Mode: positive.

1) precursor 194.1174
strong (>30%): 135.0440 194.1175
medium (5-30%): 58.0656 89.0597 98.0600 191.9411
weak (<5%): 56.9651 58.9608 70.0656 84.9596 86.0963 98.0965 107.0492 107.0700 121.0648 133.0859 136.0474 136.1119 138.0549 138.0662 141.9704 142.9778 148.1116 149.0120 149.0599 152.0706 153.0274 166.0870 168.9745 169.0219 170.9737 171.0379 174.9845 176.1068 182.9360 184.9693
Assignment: Ion formula C11H16NO2+; adduct and structure open. Estimated probability 0.99. It comes off at 0.1 min.
Chance of each structure for C11H16NO2 [M]+: (4-carboxyphenyl)methyl-trimethylazanium, C[N+](C)(C)Cc1ccc(C(=O)O)cc1 0.27; none of these 0.73

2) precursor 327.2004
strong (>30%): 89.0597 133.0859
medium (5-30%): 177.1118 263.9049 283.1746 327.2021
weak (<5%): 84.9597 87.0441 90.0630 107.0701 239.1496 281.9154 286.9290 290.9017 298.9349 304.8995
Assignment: Best structure, with high confidence: heptaethylene glycol, OCCOCCOCCOCCOCCOCCOCCO (C14H30O8, [M+H]+). Class: Organooxygen compounds. Estimated probability 0.97. It comes off at 0.1 min.
Chance of each structure for C14H30O8 [M+H]+: heptaethylene glycol, OCCOCCOCCOCCOCCOCCOCCO 0.97; none of these 0.03

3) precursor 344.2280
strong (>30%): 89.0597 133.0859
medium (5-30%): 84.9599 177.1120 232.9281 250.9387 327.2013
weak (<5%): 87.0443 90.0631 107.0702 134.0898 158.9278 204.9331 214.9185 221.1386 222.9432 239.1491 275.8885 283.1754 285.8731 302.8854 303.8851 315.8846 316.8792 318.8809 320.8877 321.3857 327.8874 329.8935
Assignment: Best structure, with high confidence: heptaethylene glycol, OCCOCCOCCOCCOCCOCCOCCO (C14H30O8, [M+NH4]+). Class: Organooxygen compounds. Estimated probability 0.94. It comes off at 0.2 min.
Chance of each structure for C14H30O8 [M+NH4]+: heptaethylene glycol, OCCOCCOCCOCCOCCOCCOCCO 0.94; none of these 0.06

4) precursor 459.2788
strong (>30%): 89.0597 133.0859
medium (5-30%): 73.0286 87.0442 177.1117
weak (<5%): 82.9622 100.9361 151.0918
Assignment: Best structure, with high confidence: decaethylene glycol, OCCOCCOCCOCCOCCOCCOCCOCCOCCOCCO (C20H42O11, [M+H]+). Class: Organooxygen compounds. Estimated probability 0.92. It comes off at 0.2 min.
Chance of each structure for C20H42O11 [M+H]+: decaethylene glycol, OCCOCCOCCOCCOCCOCCOCCOCCOCCOCCO 0.92; none of these 0.08

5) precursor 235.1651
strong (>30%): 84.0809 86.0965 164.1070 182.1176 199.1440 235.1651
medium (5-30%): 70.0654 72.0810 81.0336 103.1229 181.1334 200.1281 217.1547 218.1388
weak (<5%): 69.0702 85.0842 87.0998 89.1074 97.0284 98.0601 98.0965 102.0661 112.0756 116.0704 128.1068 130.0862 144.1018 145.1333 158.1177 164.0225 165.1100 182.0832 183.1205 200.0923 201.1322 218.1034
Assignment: Ion C10H23N2O4+, likely [M+H]+ of C10H22N2O4; structure open. Estimated probability 0.97. It comes off at 0.2 min.
Chance of each structure for C10H22N2O4 [M+H]+: 1-(5-aminopentylamino)-3,4,5-trihydroxypentan-2-one, NCCCCCNCC(=O)C(O)C(O)CO 0.39; NCCCCCNCC1OC(O)C(O)C1O (in silico) 0.03; none of these 0.58

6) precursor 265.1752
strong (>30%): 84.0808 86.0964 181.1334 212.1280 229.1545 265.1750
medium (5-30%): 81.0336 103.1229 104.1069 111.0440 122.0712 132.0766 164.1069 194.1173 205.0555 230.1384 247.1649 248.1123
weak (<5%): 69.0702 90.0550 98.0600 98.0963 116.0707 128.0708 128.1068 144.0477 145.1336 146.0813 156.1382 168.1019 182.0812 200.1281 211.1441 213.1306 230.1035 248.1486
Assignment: Ion C11H25N2O5+, likely [M+H]+ of C11H24N2O5; structure open. Class: Organooxygen compounds. Estimated probability 0.98. It comes off at 0.3 min.
Chance of each structure for C11H24N2O5 [M+H]+: NCCCCCNCC(=O)C(O)C(O)C(O)CO (in silico) 0.13; NCCCCCNC(C=O)C(O)C(O)C(O)CO (in silico) 0.03; none of these 0.84

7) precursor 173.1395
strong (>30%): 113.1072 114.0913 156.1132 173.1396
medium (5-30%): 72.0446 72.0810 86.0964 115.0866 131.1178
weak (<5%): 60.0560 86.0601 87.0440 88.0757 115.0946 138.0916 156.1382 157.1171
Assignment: Neutral formula C7H16N4O ([M+H]+); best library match Acetylagmatine, SMILES CC(=O)NCCCCN=C(N)N. Regioisomers cannot be ruled out by MS2. It comes off at 0.3 min.

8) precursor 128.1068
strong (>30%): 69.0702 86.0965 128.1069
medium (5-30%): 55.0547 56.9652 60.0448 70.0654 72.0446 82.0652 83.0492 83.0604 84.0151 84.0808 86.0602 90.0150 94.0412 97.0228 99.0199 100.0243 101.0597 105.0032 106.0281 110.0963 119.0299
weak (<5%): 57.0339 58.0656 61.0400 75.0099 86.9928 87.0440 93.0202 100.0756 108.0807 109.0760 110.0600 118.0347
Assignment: Ion formula C7H14NO+; adduct and structure open. Possibly formed in the source. Estimated probability 0.99. It comes off at 0.3 min.

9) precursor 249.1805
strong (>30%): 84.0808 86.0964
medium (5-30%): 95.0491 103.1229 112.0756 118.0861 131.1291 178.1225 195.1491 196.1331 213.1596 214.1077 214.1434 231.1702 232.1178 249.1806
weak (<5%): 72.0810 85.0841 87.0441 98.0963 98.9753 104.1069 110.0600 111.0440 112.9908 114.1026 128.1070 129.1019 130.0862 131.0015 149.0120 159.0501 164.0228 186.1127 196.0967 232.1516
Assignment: Ion C11H25N2O4+, likely [M+H]+ of C11H24N2O4; structure open. Estimated probability 0.96. It comes off at 0.3 min.

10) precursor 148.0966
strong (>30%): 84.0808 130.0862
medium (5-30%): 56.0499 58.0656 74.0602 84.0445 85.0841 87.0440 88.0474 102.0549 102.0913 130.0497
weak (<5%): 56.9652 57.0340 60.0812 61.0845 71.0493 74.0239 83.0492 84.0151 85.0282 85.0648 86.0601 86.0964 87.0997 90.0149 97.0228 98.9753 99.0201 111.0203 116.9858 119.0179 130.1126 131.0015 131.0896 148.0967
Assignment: Ion formula C6H14NO3+; adduct and structure open. Estimated probability 1.00. It comes off at 0.3 min.

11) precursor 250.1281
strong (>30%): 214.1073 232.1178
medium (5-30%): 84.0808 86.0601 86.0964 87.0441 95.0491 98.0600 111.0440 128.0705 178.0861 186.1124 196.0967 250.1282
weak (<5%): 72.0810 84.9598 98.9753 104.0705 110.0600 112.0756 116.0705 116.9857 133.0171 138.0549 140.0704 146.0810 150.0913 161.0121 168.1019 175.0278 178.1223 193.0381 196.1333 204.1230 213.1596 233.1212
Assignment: Ion C10H20NO6+, likely [M+H]+ of C10H19NO6; structure open. Estimated probability 0.92. It comes off at 0.3 min.

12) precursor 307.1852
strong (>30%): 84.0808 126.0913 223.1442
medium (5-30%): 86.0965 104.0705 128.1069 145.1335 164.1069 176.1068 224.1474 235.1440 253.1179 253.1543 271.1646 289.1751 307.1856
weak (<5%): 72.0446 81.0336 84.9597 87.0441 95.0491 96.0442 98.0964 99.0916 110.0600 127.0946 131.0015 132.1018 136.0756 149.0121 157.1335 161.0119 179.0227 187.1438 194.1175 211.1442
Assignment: Ion C13H27N2O6+, likely [M+H]+ of C13H26N2O6; structure open. Class: Organooxygen compounds. Estimated probability 0.99. It comes off at 0.3 min.
Chance of each structure for C13H26N2O6 [M+H]+: CC(=O)NCCCCCNCC(=O)C(O)C(O)C(O)CO (in silico) 0.18; CC(=O)NCCCCCNCC1(O)OC(CO)C(O)C1O (in silico) 0.03; none of these 0.79

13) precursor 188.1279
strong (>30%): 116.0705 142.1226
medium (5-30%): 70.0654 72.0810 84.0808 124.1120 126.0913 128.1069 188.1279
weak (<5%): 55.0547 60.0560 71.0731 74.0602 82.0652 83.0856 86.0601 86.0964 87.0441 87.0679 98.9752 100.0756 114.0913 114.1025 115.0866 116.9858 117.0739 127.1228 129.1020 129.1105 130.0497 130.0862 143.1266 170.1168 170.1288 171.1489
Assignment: Ion C9H18NO3+, likely [M+H]+ of C9H17NO3; structure open. Estimated probability 0.93. It comes off at 0.3 min.

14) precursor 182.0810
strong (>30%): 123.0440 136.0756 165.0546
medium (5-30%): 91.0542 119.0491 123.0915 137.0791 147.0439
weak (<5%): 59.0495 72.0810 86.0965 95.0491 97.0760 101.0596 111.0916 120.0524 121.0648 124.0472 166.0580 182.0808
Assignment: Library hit: Tyrosine; C9H11NO3; [M+H]+; c1(O)ccc(CC(N)C(=O)O)cc1. It comes off at 0.3 min.

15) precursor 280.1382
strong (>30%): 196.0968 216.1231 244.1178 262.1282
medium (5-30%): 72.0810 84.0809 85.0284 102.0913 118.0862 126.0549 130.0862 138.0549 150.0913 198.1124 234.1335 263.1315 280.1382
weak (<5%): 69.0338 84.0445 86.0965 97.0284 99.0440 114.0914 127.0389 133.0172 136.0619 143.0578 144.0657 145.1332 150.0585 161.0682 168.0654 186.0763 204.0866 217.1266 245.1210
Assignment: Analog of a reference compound (CC(C)(C)C(N)C(=O)OCC(=O)C(O)C(O)C(O)CO); mass difference -14.0157, -CH2. So [M+H]+ of C11H21NO7. The scaffold is a hypothesis. It comes off at 0.4 min.

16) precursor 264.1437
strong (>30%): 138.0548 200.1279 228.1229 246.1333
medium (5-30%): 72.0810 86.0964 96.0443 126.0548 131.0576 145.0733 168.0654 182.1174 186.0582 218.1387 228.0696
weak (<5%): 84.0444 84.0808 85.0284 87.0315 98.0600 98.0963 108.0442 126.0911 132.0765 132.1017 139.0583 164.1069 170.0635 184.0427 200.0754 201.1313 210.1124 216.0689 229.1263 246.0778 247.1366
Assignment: Ion C11H22NO6+, likely [M+H]+ of C11H21NO6; structure open. Class: Carboxylic acids and derivatives. Estimated probability 0.99. It comes off at 0.4 min.
Chance of each structure for C11H21NO6 [M+H]+: CC(C)CC(NC(C=O)C(O)C(O)CO)C(=O)O (in silico) 0.07; CC(C)CC(NCC(=O)C(O)C(O)CO)C(=O)O 0.04; none of these 0.89

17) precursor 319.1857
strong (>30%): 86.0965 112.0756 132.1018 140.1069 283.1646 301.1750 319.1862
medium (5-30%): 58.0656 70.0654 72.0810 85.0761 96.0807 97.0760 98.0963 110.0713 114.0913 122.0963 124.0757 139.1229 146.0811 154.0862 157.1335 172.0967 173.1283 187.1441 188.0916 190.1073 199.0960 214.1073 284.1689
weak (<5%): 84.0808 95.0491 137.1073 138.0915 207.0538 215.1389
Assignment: Ion C14H27N2O6+, likely [M+H]+ of C14H26N2O6; structure open. Estimated probability 0.83. It comes off at 0.4 min.

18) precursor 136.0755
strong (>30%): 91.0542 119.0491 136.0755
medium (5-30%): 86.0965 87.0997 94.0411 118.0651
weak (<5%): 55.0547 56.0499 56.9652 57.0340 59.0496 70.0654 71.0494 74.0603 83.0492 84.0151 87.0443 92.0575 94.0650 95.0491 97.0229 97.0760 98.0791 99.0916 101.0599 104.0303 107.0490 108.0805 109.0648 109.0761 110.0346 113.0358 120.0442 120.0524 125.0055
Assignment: Ion formula C8H10NO+; adduct and structure open. Possibly formed in the source. Estimated probability 1.00. It comes off at 0.4 min.

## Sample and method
Source: Homo sapiens
Mass spectrometer: Q Exactive
Study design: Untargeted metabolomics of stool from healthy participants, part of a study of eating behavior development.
Clinical group: healthy
Extract: ethanol-water (9:1)
Material: stool
Method: C18 RP-UHPLC, Q Exactive, positive mode
Data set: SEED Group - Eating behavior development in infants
